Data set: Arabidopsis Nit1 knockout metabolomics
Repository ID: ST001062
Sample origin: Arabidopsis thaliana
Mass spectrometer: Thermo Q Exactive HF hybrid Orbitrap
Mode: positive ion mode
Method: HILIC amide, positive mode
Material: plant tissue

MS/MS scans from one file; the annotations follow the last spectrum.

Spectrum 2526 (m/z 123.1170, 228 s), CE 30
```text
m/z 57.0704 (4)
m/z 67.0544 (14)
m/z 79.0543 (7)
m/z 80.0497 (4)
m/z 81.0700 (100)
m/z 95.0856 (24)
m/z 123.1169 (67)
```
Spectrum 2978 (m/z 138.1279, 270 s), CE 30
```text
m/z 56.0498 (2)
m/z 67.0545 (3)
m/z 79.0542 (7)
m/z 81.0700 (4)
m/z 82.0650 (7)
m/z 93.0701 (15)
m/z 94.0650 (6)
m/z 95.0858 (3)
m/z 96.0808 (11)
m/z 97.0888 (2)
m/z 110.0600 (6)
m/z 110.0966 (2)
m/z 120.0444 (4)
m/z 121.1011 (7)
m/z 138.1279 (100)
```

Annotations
2526 (123.1170): Composition C9H15+; not identified further.
Fragment ions: m/z 57.0704 C4H9+ (C5H6 lost) | m/z 67.0544 C5H7+ (C4H8 lost) | m/z 79.0543 C6H7+ (C3H8 lost) | m/z 81.0700 C6H9+ (C3H6 lost) | m/z 95.0856 C7H11+ (C2H4 lost) | m/z 123.1169 C9H15+ (precursor)
2978 (138.1279): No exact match. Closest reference: 4S-Hydroxy-2E-nonenal, CCCCCC(O)C=CC=O ([M+H-H2O]+ 139.1117), shifted by -0.9840 (+HN -O). 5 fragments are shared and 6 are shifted. Ion formula C9H16N+. Probably O replaced by NH (such as acid to amide); the site is not known. The link is tentative.
Fragment ions: m/z 79.0542 C6H7+ (C3H9N lost) | m/z 81.0700 C6H9+ (C3H7N lost) | m/z 82.0650 C5H8N+ (C4H8 lost) | m/z 93.0701 C7H9+ (C2H7N lost) | m/z 94.0650 C6H8N+ (C3H8 lost) | m/z 95.0858 C7H11+ (C2H5N lost) | m/z 96.0808 C6H10N+ (C3H6 lost) | m/z 110.0966 C7H12N+ (C2H4 lost) | m/z 121.1011 C9H13+ (NH3 lost) | m/z 138.1279 C9H16N+ (precursor)
